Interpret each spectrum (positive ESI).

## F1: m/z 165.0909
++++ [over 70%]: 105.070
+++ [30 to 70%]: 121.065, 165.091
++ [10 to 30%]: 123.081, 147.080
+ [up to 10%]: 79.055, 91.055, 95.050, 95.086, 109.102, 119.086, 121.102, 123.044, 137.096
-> The ion is C10H13O2+. Observed at 284 s.
Peaks:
- m/z 165.091 C10H13O2+ precursor
- m/z 147.080 C10H11O+ (H2O lost)
- m/z 137.096 C9H13O+ (CO lost)
- m/z 123.081 C8H11O+ (C2H2O lost)
- m/z 121.065 C8H9O+ (C2H4O lost)
- m/z 119.086 C9H11+ (CH2O2 lost)
- m/z 105.070 C8H9+ (C2H4O2 lost)

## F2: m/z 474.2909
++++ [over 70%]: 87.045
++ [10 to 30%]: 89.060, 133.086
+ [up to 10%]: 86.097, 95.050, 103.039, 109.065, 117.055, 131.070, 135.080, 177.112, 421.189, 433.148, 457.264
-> C20H44NO11+; most likely C20H40O11 as [M+NH4]+. No structure assigned. Likely class: Organooxygen compounds. Observed at 285 s.
Candidates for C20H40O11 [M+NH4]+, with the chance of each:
- CC(=O)OCCOCCOCCOCCOCCOCCOCCOCCOCCO (in silico) 23%
- none of these 77%
Peaks:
- m/z 133.086 C6H13O3+
- m/z 103.039 C4H7O3+
- m/z 89.060 C4H9O2+
- m/z 87.045 C4H7O2+

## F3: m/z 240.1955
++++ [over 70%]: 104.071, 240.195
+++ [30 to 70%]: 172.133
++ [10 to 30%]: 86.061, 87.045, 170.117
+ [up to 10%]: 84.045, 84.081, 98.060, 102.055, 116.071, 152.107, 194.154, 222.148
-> C14H26NO2+; most likely C14H25NO2 as [M+H]+. No structure assigned. Observed at 289 s.
Candidates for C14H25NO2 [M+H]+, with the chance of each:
- CC(C)=CCN(CC=C(C)C)CCCC(=O)O (in silico) 11%
- none of these 89%
Peaks:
- m/z 240.195 C14H26NO2+ precursor
- m/z 172.133 C9H18NO2+ (C5H8 lost)
- m/z 170.117 C9H16NO2+ (C5H10 lost)
- m/z 116.071 C5H10NO2+
- m/z 104.071 C4H10NO2+
- m/z 98.060 C5H8NO+
- m/z 87.045 C4H7O2+
- m/z 86.061 C4H8NO+

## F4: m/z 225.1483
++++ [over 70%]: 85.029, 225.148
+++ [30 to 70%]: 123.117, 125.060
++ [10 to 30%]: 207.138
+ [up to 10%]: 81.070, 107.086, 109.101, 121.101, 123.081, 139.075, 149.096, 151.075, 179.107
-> The ion is C13H21O3+. Observed at 291 s.
Peaks:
- m/z 225.148 C13H21O3+ precursor
- m/z 207.138 C13H19O2+ (H2O lost)
- m/z 179.107 C11H15O2+ (C2H6O lost)
- m/z 151.075 C9H11O2+ (C4H10O lost)
- m/z 149.096 C10H13O+ (C3H8O2 lost)
- m/z 139.075 C8H11O2+ (C5H10O lost)
- m/z 125.060 C7H9O2+
- m/z 123.117 C9H15+
- m/z 123.081 C8H11O+
- m/z 121.101 C9H13+
- m/z 109.101 C8H13+
- m/z 107.086 C8H11+
- m/z 85.029 C4H5O2+
- m/z 81.070 C6H9+

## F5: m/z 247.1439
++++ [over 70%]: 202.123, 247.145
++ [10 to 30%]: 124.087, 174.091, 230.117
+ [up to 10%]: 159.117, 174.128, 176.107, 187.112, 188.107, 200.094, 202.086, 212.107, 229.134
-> The ion is C14H19N2O2+. Observed at 296 s.
Peaks:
- m/z 247.145 C14H19N2O2+ precursor
- m/z 230.117 C14H16NO2+ (NH3 lost)
- m/z 212.107 C14H14NO+ (H2O + NH3 lost)
- m/z 202.123 C13H16NO+ (CH3NO lost)
- m/z 188.107 C12H14NO+ (C2H5NO lost)
- m/z 187.112 C13H15O+ (CH4N2O lost)
- m/z 174.128 C12H16N+ (C2H3NO2 lost)
- m/z 174.091 C11H12NO+ (C3H7NO lost)
- m/z 159.117 C12H15+ (C2H4N2O2 lost)

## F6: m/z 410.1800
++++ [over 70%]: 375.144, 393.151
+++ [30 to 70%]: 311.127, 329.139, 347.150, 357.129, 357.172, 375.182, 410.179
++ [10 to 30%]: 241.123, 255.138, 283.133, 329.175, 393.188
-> C20H28NO8+; most likely C20H24O8 as [M+NH4]+. No structure assigned. Observed at 299 s.
Peaks:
- m/z 410.179 C20H28NO8+ precursor
- m/z 375.144 C20H23O7+ (H2O + NH3 lost)
- m/z 347.150 C19H23O6+ (CH5NO2 lost)
- m/z 329.139 C19H21O5+ (CH7NO3 lost)
- m/z 283.133 C18H19O3+
- m/z 255.138 C17H19O2+
- m/z 241.123 C16H17O2+

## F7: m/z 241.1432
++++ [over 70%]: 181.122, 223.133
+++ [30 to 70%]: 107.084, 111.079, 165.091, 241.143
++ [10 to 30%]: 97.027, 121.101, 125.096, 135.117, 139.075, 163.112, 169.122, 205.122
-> C13H21O4+; most likely C13H20O4 as [M+H]+. No structure assigned. Observed at 299 s.
Peaks:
- m/z 241.143 C13H21O4+ precursor
- m/z 223.133 C13H19O3+ (H2O lost)
- m/z 205.122 C13H17O2+ (2 H2O lost)
- m/z 181.122 C11H17O2+ (C2H4O2 lost)
- m/z 169.122 C10H17O2+ (C3H4O2 lost)
- m/z 165.091 C10H13O2+ (C3H8O2 lost)
- m/z 163.112 C11H15O+ (C2H6O3 lost)
- m/z 139.075 C8H11O2+
- m/z 135.117 C10H15+
- m/z 125.096 C8H13O+
- m/z 121.101 C9H13+

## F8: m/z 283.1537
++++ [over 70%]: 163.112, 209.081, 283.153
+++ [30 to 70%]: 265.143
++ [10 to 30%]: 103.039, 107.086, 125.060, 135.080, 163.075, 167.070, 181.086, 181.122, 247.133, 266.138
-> C15H23O5+; most likely C15H22O5 as [M+H]+. No structure assigned. Observed at 301 s.
Candidates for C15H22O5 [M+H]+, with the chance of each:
- artemisinin, CC1CCC2C(C)C(=O)OC3OC4(C)CCC1C32OO4 25%
- CC1CCC2C(C)C(=O)OC23C2OOC(C)(CCC13)O2 9%
- CC1CCC23OOC(C)(O2)C2OC3(C1)C(C)C(=O)C2C 6%
- Pleurospiroketal E, CC1=C2CCC(C)(O)C(O)C2OC12OC(C)(C)CC2=O 6%
- none of these 54%
Peaks:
- m/z 283.153 C15H23O5+ precursor
- m/z 247.133 C15H19O3+ (2 H2O lost)
- m/z 209.081 C11H13O4+ (C4H10O lost)
- m/z 181.122 C11H17O2+
- m/z 181.086 C10H13O3+
- m/z 167.070 C9H11O3+
- m/z 163.112 C11H15O+
- m/z 163.075 C10H11O2+
- m/z 135.080 C9H11O+
- m/z 125.060 C7H9O2+
- m/z 107.086 C8H11+
- m/z 103.039 C4H7O3+

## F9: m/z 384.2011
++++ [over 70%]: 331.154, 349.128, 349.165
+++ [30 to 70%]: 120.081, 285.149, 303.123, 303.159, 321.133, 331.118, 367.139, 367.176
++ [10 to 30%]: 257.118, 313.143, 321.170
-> The ion is C19H30NO7+. Observed at 302 s.
Peaks:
- m/z 367.176 C19H27O7+ (NH3 lost)
- m/z 349.165 C19H25O6+ (H2O + NH3 lost)
- m/z 331.154 C19H23O5+ (2 H2O + NH3 lost)
- m/z 321.170 C18H25O5+ (CH5NO2 lost)
- m/z 321.133 C17H21O6+ (C2H9NO lost)
- m/z 313.143 C19H21O4+ (H9NO3 lost)
- m/z 303.159 C18H23O4+ (CH7NO3 lost)
- m/z 303.123 C17H19O5+ (C2H11NO2 lost)
- m/z 285.149 C18H21O3+ (CH9NO4 lost)
- m/z 257.118 C16H17O3+

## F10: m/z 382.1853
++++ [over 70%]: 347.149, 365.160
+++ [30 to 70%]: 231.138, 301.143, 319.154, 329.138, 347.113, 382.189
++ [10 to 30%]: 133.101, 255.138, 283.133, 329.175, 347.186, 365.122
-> C19H28NO7+; most likely C19H24O7 as [M+NH4]+. No structure assigned. Observed at 303 s.
Peaks:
- m/z 382.189 C19H28NO7+ precursor
- m/z 365.160 C19H25O7+ (NH3 lost)
- m/z 347.149 C19H23O6+ (H2O + NH3 lost)
- m/z 329.138 C19H21O5+ (2 H2O + NH3 lost)
- m/z 319.154 C18H23O5+ (CH5NO2 lost)
- m/z 301.143 C18H21O4+ (CH7NO3 lost)
- m/z 283.133 C18H19O3+ (CH9NO4 lost)
- m/z 255.138 C17H19O2+
- m/z 231.138 C15H19O2+
- m/z 133.101 C10H13+

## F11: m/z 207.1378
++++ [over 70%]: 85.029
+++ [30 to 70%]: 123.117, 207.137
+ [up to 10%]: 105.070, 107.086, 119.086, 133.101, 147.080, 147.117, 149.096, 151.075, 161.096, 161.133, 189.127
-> The ion is C13H19O2+. Observed at 307 s.
Peaks:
- m/z 207.137 C13H19O2+ precursor
- m/z 189.127 C13H17O+ (H2O lost)
- m/z 161.133 C12H17+ (CH2O2 lost)
- m/z 161.096 C11H13O+ (C2H6O lost)
- m/z 151.075 C9H11O2+ (C4H8 lost)
- m/z 149.096 C10H13O+ (C3H6O lost)
- m/z 147.117 C11H15+ (C2H4O2 lost)
- m/z 147.080 C10H11O+ (C3H8O lost)
- m/z 133.101 C10H13+ (C3H6O2 lost)
- m/z 123.117 C9H15+ (C4H4O2 lost)
- m/z 119.086 C9H11+ (C4H8O2 lost)
- m/z 107.086 C8H11+
- m/z 105.070 C8H9+
- m/z 85.029 C4H5O2+

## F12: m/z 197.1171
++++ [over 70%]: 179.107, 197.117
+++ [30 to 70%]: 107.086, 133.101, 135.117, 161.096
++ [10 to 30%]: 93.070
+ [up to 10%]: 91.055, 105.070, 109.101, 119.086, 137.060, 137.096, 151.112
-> C11H16O3, seen as [M+H]+. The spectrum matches Loliolide, CC1(C)CC(O)CC2(C)OC(=O)C=C12 (MSI level 2). Observed at 308 s.
Peaks:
- m/z 197.117 C11H17O3+ precursor
- m/z 179.107 C11H15O2+ (H2O lost)
- m/z 161.096 C11H13O+ (2 H2O lost)
- m/z 151.112 C10H15O+ (CH2O2 lost)
- m/z 137.096 C9H13O+ (C2H4O2 lost)
- m/z 137.060 C8H9O2+ (C3H8O lost)
- m/z 135.117 C10H15+ (CH2O3 lost)
- m/z 133.101 C10H13+ (CH2O2 + H2O lost)
- m/z 119.086 C9H11+ (C2H6O3 lost)
- m/z 109.101 C8H13+ (C3H4O3 lost)
- m/z 107.086 C8H11+ (C3H6O3 lost)
- m/z 105.070 C8H9+ (C3H8O3 lost)
- m/z 93.070 C7H9+
- m/z 91.055 C7H7+

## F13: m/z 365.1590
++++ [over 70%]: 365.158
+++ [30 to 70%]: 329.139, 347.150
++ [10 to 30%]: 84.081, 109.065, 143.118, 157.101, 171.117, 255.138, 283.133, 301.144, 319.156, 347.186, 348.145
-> Formula only (level 4): ion C19H25O7+; adduct uncertain. Observed at 314 s.
Peaks:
- m/z 365.158 C19H25O7+ precursor
- m/z 347.150 C19H23O6+ (H2O lost)
- m/z 329.139 C19H21O5+ (2 H2O lost)
- m/z 301.144 C18H21O4+ (CH2O2 + H2O lost)
- m/z 283.133 C18H19O3+ (CH6O4 lost)
- m/z 255.138 C17H19O2+
- m/z 171.117 C13H15+
- m/z 157.101 C12H13+
- m/z 109.065 C7H9O+

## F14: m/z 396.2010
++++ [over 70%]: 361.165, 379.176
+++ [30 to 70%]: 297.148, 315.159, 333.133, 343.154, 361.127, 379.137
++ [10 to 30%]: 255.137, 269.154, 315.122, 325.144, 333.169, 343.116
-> C20H30NO7+; most likely C20H26O7 as [M+NH4]+. No structure assigned. Observed at 316 s.
Peaks:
- m/z 379.176 C20H27O7+ (NH3 lost)
- m/z 361.165 C20H25O6+ (H2O + NH3 lost)
- m/z 343.154 C20H23O5+ (2 H2O + NH3 lost)
- m/z 333.169 C19H25O5+ (CH5NO2 lost)
- m/z 333.133 C18H21O6+ (C2H9NO lost)
- m/z 325.144 C20H21O4+ (H9NO3 lost)
- m/z 315.159 C19H23O4+ (CH7NO3 lost)
- m/z 315.122 C18H19O5+ (C2H11NO2 lost)
- m/z 297.148 C19H21O3+ (CH9NO4 lost)
- m/z 269.154 C18H21O2+

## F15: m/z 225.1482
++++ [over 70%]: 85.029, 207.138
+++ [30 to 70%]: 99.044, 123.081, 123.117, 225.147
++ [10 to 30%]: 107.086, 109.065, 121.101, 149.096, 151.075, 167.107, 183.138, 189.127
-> The ion is C13H21O3+. Observed at 320 s.
Peaks:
- m/z 225.147 C13H21O3+ precursor
- m/z 207.138 C13H19O2+ (H2O lost)
- m/z 189.127 C13H17O+ (2 H2O lost)
- m/z 183.138 C11H19O2+ (C2H2O lost)
- m/z 167.107 C10H15O2+ (C3H6O lost)
- m/z 151.075 C9H11O2+ (C4H10O lost)
- m/z 149.096 C10H13O+ (C3H8O2 lost)
- m/z 123.117 C9H15+
- m/z 123.081 C8H11O+
- m/z 121.101 C9H13+
- m/z 109.065 C7H9O+
- m/z 107.086 C8H11+
- m/z 99.044 C5H7O2+
- m/z 85.029 C4H5O2+

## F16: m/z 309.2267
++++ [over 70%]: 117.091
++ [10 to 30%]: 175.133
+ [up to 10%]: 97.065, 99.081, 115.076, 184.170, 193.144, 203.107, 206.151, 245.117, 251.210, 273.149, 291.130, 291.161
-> C15H33O6+; most likely C15H32O6 as [M+H]+. No structure assigned. Observed at 322 s.
Peaks:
- m/z 175.133 C9H19O3+
- m/z 117.091 C6H13O2+
- m/z 115.076 C6H11O2+
- m/z 99.081 C6H11O+

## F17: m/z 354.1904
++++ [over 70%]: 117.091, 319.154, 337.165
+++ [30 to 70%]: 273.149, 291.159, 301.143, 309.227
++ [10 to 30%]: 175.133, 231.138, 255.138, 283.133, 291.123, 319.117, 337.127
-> C18H28NO6+; most likely C18H24O6 as [M+NH4]+. No structure assigned. Observed at 323 s.
Peaks:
- m/z 337.165 C18H25O6+ (NH3 lost)
- m/z 319.154 C18H23O5+ (H2O + NH3 lost)
- m/z 301.143 C18H21O4+ (2 H2O + NH3 lost)
- m/z 291.159 C17H23O4+ (CH5NO2 lost)
- m/z 291.123 C16H19O5+ (C2H9NO lost)
- m/z 283.133 C18H19O3+ (H9NO3 lost)
- m/z 273.149 C17H21O3+ (CH7NO3 lost)
- m/z 255.138 C17H19O2+ (CH9NO4 lost)
- m/z 231.138 C15H19O2+
- m/z 175.133 C9H19O3+
- m/z 117.091 C6H13O2+

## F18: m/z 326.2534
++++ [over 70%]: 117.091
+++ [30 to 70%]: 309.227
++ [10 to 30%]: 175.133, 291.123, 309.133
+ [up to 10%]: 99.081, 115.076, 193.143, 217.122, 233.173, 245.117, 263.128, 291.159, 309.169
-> C15H36NO6+; most likely C15H32O6 as [M+NH4]+. No structure assigned. Likely class: Organooxygen compounds. Observed at 324 s.
Peaks:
- m/z 309.227 C15H33O6+ (NH3 lost)
- m/z 193.143 C9H21O4+
- m/z 175.133 C9H19O3+
- m/z 117.091 C6H13O2+
- m/z 115.076 C6H11O2+
- m/z 99.081 C6H11O+

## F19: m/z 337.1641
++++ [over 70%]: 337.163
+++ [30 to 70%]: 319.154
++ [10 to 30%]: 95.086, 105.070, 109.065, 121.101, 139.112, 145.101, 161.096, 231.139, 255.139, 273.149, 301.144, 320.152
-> Not annotated. Observed at 325 s.

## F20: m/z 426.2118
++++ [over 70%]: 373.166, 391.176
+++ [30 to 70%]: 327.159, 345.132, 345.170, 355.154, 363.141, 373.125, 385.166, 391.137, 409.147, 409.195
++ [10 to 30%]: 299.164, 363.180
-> C21H32NO8+; most likely C21H28O8 as [M+NH4]+. No structure assigned. Observed at 326 s.
Peaks:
- m/z 391.176 C21H27O7+ (H2O + NH3 lost)
- m/z 373.166 C21H25O6+ (2 H2O + NH3 lost)
- m/z 355.154 C21H23O5+ (H9NO3 lost)
- m/z 345.170 C20H25O5+ (CH7NO3 lost)
- m/z 327.159 C20H23O4+ (CH9NO4 lost)
- m/z 299.164 C19H23O3+

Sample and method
Source given for the study: environmental samples
Acquired on: Q Exactive
Preparation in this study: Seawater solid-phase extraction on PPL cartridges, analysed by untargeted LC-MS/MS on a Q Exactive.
Extract: PPL solid-phase extraction
Material: coastal sea water DOM
Study: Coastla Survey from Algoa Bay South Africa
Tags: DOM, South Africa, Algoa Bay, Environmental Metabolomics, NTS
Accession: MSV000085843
